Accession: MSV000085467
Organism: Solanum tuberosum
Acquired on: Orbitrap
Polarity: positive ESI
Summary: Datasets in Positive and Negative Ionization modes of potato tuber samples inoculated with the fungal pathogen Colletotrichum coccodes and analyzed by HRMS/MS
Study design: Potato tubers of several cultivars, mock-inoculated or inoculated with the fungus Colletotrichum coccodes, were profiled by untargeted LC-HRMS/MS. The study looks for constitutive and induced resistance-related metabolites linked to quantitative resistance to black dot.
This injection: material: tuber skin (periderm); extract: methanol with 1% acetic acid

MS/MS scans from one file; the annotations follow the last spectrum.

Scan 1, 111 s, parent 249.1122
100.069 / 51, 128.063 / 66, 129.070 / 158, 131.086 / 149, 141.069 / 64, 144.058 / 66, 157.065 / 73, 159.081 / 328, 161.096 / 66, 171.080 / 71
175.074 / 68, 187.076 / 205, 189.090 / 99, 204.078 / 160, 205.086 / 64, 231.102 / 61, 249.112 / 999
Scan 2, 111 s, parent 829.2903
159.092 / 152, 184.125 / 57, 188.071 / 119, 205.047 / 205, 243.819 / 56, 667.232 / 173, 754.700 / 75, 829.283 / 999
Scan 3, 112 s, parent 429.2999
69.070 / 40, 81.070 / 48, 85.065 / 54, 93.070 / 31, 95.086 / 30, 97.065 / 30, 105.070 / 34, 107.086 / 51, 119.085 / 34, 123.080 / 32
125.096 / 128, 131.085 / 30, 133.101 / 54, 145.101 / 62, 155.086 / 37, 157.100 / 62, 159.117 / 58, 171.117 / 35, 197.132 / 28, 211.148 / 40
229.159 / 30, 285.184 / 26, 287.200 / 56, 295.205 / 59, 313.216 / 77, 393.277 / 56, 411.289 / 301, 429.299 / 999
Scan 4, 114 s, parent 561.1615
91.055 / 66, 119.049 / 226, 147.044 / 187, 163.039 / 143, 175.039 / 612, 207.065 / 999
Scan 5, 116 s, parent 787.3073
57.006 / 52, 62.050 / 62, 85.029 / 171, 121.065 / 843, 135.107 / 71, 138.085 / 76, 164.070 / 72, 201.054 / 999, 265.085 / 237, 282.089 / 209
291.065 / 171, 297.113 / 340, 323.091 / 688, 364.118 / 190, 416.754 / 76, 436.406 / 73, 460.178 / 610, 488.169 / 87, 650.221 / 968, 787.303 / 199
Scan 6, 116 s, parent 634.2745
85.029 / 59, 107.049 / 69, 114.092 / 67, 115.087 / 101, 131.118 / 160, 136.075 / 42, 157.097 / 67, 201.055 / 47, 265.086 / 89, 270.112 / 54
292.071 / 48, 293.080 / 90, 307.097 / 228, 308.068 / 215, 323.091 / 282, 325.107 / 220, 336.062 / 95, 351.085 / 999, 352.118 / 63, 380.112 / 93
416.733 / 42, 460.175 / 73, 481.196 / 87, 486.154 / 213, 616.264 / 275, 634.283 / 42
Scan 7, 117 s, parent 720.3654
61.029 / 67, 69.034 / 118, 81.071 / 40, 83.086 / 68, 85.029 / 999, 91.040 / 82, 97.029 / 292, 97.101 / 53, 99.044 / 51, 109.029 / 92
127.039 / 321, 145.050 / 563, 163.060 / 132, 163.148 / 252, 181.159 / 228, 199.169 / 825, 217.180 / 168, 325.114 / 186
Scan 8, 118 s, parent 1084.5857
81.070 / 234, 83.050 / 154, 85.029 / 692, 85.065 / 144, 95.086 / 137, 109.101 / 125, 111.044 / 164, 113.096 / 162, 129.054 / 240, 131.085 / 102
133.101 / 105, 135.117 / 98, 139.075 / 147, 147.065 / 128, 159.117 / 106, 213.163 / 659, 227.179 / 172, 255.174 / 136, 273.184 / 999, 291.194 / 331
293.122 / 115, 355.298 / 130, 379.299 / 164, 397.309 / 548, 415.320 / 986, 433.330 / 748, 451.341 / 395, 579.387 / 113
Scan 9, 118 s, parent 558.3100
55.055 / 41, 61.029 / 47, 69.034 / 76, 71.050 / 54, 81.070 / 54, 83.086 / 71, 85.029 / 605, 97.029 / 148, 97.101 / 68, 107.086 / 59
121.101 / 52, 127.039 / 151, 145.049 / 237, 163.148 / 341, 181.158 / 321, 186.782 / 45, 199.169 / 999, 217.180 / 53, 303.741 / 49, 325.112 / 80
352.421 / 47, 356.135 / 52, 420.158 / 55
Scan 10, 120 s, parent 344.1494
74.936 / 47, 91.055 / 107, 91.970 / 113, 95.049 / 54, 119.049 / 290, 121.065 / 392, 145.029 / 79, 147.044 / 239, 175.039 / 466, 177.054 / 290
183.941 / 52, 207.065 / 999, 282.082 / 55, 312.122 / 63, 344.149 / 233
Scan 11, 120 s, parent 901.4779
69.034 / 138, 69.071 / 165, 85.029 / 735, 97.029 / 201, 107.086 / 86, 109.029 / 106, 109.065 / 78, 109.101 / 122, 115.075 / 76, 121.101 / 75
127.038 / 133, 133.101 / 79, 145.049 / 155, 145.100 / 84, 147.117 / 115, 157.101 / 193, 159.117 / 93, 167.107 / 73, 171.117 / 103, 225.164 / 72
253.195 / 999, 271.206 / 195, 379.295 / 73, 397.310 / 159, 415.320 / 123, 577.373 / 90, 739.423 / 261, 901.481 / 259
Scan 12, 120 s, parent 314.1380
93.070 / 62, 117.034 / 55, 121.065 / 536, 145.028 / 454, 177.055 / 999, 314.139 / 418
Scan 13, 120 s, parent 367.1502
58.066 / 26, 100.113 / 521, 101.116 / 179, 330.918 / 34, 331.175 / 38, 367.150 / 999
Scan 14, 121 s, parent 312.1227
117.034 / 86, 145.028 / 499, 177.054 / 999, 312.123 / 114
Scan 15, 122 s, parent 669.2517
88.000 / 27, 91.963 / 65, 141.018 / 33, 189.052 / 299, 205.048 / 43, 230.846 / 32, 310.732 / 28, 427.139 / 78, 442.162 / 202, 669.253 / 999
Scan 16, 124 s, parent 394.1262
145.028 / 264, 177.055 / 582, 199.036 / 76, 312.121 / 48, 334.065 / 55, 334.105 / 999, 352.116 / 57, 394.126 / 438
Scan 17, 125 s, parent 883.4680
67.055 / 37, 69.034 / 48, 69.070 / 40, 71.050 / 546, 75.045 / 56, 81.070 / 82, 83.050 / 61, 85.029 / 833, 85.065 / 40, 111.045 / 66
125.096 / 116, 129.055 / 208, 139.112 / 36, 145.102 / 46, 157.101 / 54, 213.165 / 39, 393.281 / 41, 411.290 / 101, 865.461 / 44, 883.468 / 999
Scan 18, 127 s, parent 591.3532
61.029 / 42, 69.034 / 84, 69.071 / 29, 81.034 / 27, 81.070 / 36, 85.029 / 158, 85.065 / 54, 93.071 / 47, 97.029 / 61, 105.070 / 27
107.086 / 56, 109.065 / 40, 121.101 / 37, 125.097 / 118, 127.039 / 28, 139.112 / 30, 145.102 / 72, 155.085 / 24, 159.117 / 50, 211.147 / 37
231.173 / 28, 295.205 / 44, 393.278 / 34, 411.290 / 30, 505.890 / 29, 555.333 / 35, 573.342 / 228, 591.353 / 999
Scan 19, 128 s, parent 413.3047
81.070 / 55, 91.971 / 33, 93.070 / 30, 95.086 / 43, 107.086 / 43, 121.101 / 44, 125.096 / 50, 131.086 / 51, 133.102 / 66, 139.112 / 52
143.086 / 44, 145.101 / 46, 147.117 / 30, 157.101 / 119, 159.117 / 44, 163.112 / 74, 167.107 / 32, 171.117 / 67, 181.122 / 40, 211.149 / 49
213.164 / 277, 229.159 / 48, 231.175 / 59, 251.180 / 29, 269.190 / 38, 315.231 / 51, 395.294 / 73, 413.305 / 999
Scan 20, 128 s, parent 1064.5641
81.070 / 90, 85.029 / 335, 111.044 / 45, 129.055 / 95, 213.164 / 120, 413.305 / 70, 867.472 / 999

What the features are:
1 (249.1122): Composition C14H17O4+; not identified further.
2 (829.2903): No annotation.
3 (429.2999): Composition C27H41O4+; not identified further. (p = 1.00)
4 (561.1615): Composition C27H29O13+; not identified further. Likely class: Organooxygen compounds. (p = 1.00)
5 (787.3073): Ion C42H47N2O13+, likely [M+H]+ of C42H46N2O13; structure open. Likely class: Lignan glycosides.
6 (634.2745): Ion C34H40N3O9+, likely [M+H]+ of C34H39N3O9; structure open. (p = 0.96)
7 (720.3654): Ion C30H58NO18+, likely [M+NH4]+ of C30H54O18; structure open. (p = 0.95)
8 (1084.5857): Ion C51H90NO23+, likely [M+NH4]+ of C51H86O23; structure open. Likely class: Steroids and steroid derivatives.
9 (558.3100): Ion C24H48NO13+, likely [M+NH4]+ of C24H44O13; structure open. (p = 0.98)
10 (344.1494): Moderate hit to N-trans-Sinapoyltyramine, COc1cc(C=CC(=O)NCCc2ccc(O)cc2)cc(OC)c1O; C19H21NO5 as [M+H]+. The formula is firmer than the structure.
11 (901.4779): Composition C45H73O18+; not identified further. Likely class: Steroids and steroid derivatives.
12 (314.1380): Neutral formula C18H19NO4 ([M+H]+); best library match feruloyltyramine, SMILES COc1cc(C=CC(=O)NCCc2ccc(O)cc2)ccc1O. Belongs to Benzenoids > Phenols.
13 (367.1502): Unknown.
14 (312.1227): Composition C18H18NO4+; not identified further. (p = 1.00)
15 (669.2517): Ion C33H42NaO13+, likely [M+Na]+ of C33H42O13; structure open. (p = 0.96).
Chance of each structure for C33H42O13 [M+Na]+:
0.13 COc1cc(CC2COC(c3cc(OC)c(OC(CO)C(O)c4cc(OC)c(O)c(OC)c4)c(OC)c3)C2CO)cc(OC)c1O (in silico)
0.87 none of these
16 (394.1262): Ion C20H21NNaO6+, likely [M+Na]+ of C20H21NO6; structure open. Likely class: Cinnamic acids and derivatives. (p = 0.99).
Chance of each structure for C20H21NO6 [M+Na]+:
0.21 COc1cc(C=CC(=O)NCC(OC(C)=O)c2ccc(O)cc2)ccc1O (in silico)
0.79 none of these
17 (883.4680): Best ion formula, uncertain: C45H71O17+. Another ion of the same compound would help confirm this.
18 (591.3532): Composition C33H51O9+; not identified further. Likely class: Steroids and steroid derivatives. (p = 1.00)
19 (413.3047): Composition C27H41O3+; not identified further.
20 (1064.5641): Ion C51H86NO22+, likely [M+NH4]+ of C51H82O22; structure open. Likely class: Steroids and steroid derivatives. (p = 0.95)
